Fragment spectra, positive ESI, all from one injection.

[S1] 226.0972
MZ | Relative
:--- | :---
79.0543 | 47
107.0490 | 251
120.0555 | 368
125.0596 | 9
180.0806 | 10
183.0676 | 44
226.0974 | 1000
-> Neutral formula C13H11N3O ([M+H]+); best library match Drometrizole, SMILES Cc1ccc(O)c(-n2nc3ccccc3n2)c1. Isomers are not excluded. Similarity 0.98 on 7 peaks. Eluted at 5.3 min.

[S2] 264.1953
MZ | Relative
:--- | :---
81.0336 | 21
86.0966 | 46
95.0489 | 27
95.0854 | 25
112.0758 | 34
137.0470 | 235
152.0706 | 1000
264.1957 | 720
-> Tentative composition C16H26NO2+. Eluted at 5.8 min.

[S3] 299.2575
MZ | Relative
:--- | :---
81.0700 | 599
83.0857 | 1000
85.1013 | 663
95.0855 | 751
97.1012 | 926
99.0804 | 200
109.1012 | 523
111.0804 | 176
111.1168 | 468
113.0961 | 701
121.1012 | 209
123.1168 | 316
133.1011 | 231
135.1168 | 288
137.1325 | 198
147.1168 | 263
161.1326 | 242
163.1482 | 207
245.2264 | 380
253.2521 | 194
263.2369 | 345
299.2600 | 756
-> No confident match or formula. Eluted at 5.7 min.

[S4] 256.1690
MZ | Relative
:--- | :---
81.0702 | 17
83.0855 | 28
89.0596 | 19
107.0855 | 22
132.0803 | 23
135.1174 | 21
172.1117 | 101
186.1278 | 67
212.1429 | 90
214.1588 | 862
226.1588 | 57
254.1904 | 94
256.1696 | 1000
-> Ion formula C17H22NO+; adduct and structure open. Eluted at 5.3 min.

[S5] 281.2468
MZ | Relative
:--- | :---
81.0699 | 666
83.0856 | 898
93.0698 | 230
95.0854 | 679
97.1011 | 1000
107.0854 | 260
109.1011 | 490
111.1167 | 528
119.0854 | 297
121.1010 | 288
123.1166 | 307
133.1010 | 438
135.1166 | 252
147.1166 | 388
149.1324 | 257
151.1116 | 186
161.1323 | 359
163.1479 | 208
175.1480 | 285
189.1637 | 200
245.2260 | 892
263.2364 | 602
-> Ion formula C18H33O2+; adduct and structure open. Eluted at 5.3 min.

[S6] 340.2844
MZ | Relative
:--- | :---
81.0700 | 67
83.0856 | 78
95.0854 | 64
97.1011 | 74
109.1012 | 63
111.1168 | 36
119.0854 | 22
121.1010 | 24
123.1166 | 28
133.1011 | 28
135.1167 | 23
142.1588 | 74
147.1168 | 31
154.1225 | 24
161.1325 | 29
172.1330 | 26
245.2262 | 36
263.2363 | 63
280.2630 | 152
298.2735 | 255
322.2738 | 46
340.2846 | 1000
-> Ion formula C20H38NO3+; adduct and structure open. Eluted at 5.9 min.

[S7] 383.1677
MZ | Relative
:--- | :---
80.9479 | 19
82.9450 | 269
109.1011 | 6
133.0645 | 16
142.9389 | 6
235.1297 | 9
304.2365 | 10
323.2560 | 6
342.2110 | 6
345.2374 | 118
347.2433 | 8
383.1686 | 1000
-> Unassigned. Eluted at 5.6 min.

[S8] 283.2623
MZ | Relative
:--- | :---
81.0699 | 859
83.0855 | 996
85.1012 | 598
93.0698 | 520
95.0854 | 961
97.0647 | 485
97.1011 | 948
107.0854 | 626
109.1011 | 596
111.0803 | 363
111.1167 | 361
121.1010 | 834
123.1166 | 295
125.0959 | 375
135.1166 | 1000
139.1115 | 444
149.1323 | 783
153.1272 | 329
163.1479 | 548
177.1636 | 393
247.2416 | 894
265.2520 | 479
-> Ion formula C18H35O2+; adduct and structure open. Eluted at 5.6 min.

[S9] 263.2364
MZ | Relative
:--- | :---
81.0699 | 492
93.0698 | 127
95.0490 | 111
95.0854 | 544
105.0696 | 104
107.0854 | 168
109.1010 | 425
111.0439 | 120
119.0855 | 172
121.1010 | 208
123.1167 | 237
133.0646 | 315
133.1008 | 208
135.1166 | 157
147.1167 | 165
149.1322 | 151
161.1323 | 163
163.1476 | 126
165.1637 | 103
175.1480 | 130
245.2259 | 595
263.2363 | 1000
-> Ion formula C18H31O+; adduct and structure open. Likely class: Fatty Acyls. Eluted at 5.3 min.

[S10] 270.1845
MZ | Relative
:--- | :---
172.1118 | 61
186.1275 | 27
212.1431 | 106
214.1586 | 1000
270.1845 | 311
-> Ion C18H24NO+, likely [M+H]+ of C18H23NO; structure open. Eluted at 5.6 min.

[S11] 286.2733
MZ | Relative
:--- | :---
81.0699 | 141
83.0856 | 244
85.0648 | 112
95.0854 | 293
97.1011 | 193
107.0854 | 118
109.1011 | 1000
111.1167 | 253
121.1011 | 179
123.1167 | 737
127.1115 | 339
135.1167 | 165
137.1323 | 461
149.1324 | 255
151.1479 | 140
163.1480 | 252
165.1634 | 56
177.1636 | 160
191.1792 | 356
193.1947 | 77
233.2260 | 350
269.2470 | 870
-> Ion C17H36NO2+, likely [M+NH4]+ of C17H32O2; structure open. Eluted at 5.4 min.

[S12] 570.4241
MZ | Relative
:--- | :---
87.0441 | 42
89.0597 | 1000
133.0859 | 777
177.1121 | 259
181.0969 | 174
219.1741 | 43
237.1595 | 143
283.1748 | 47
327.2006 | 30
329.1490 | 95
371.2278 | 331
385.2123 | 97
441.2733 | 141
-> Best structure, with high confidence: Antioxidant 1024, CC(C)(C)c1cc(CCC(=O)NNC(=O)CCc2cc(C(C)(C)C)c(O)c(C(C)(C)C)c2)cc(C(C)(C)C)c1O (C34H52N2O4, [M+NH4]+). Eluted at 6.0 min.
Ranked candidates for C34H52N2O4 [M+NH4]+: Antioxidant 1024, CC(C)(C)c1cc(CCC(=O)NNC(=O)CCc2cc(C(C)(C)C)c(O)c(C(C)(C)C)c2)cc(C(C)(C)C)c1O: 92%; not listed: 8%

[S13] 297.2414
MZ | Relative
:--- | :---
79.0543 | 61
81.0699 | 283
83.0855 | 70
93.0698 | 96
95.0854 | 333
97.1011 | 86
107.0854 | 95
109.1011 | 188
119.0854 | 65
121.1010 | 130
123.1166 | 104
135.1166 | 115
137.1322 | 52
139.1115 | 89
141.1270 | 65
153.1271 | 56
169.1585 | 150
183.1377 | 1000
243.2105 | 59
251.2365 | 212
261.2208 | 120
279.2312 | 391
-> Ion C18H33O3+; neutral C18H32O3, RDBE 3; structure open. Eluted at 5.5 min.

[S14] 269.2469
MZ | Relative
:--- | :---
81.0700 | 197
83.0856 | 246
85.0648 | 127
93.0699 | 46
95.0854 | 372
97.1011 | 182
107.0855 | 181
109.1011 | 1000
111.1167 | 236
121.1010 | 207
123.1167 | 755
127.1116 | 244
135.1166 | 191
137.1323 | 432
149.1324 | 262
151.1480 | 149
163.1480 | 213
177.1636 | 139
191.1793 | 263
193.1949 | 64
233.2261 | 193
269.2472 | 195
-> Ion formula C17H33O2+; adduct and structure open. Eluted at 5.4 min.

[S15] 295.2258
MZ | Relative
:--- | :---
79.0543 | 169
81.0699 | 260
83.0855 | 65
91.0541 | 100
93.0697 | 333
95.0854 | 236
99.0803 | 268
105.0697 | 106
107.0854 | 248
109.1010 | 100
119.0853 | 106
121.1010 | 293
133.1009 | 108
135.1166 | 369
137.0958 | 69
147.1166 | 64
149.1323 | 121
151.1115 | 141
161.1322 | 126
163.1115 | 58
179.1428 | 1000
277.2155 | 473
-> FA 18:3;O, C18H30O3, [M+H]+ (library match). The places of the oxygens and of any double bond are not determined. Eluted at 5.3 min.

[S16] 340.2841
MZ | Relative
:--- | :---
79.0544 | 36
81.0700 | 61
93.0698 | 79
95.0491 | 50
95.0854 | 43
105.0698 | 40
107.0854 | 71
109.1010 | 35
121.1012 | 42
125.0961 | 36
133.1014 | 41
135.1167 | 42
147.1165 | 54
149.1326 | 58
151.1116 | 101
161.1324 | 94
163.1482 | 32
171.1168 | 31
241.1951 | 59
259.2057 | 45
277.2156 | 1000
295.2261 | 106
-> Ion C20H38NO3+, likely [M+NH4]+ of C20H34O3; structure open. Eluted at 5.4 min.

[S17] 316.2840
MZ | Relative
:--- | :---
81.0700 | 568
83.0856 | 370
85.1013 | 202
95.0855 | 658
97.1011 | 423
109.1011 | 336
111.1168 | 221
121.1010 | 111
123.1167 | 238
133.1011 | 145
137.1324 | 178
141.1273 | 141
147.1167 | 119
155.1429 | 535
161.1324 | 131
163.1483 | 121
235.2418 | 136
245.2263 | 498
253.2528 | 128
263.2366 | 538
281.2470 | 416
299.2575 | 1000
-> Ion formula C18H38NO3+; adduct and structure open. Eluted at 5.8 min.

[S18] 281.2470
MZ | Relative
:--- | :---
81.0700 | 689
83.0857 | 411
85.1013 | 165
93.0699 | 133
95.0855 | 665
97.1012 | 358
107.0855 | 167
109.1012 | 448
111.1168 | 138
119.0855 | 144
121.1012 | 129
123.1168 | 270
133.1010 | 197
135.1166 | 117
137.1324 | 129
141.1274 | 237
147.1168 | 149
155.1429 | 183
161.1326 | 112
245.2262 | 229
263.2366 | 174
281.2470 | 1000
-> Ion formula C18H33O2+; adduct and structure open. Likely class: Fatty Acyls. Eluted at 5.8 min.

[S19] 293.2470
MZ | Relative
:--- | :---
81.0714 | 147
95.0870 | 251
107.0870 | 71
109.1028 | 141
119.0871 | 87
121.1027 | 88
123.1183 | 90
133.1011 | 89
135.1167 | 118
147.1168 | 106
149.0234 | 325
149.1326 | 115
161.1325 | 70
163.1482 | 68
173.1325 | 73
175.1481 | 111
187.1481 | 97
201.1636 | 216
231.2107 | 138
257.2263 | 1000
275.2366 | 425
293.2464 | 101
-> Ion formula C19H33O2+; adduct and structure open. Another ion of the same compound would help confirm this. Eluted at 5.7 min.

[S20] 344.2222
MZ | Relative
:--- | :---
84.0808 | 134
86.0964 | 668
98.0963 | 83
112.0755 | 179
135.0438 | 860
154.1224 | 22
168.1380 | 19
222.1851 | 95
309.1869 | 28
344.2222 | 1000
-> [M+H]+, C21H29NO3, O=C(CCCCCCC=Cc1ccc2c(c1)OCO2)N1CCCCC1, Piperolein B [level 2]. (Benzodioxoles). Eluted at 5.4 min.

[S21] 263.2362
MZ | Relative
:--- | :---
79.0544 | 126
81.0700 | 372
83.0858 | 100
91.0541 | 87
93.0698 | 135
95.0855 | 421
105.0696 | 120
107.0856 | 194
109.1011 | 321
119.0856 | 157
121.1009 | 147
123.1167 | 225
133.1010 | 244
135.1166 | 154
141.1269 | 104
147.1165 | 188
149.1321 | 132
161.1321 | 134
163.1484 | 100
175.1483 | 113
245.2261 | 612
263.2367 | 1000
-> Ion formula C18H31O+; adduct and structure open. Eluted at 5.8 min.

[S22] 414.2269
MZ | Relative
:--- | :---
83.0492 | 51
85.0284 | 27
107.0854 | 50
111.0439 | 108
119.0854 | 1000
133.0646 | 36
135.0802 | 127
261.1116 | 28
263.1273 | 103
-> Ion formula C24H32NO5+; adduct and structure open. Eluted at 5.3 min.

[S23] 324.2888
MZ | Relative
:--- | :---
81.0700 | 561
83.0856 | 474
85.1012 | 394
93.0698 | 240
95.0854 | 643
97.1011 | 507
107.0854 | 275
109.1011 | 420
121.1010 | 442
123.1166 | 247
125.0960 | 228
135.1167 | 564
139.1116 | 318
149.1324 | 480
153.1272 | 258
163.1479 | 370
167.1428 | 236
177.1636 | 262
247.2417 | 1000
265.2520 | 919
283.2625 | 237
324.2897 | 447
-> Ion formula C20H38NO2+; adduct and structure open. Eluted at 5.7 min.

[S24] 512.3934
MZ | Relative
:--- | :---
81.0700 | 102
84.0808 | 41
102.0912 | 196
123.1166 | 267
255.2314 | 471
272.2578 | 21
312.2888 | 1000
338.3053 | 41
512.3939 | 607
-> Tentative composition C29H54NO6+. Eluted at 5.3 min.

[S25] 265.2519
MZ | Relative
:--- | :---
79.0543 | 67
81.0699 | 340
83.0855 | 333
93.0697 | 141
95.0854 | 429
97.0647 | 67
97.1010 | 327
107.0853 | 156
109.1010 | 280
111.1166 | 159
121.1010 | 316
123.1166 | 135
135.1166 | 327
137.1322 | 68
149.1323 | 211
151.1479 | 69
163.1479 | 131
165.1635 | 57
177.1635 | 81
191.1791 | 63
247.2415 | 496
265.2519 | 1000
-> Ion formula C18H33O+; adduct and structure open. Likely class: Fatty Acyls. Eluted at 5.6 min.

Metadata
Source: Homo sapiens
Acquired on: Q Exactive
Material: tooth powder
Method: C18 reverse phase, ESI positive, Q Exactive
Clinical group: no disease reported
Extract: methanol-water (1:1)
Project: phase2 1000 teeth
Tags: Teeth, Stains
Accession: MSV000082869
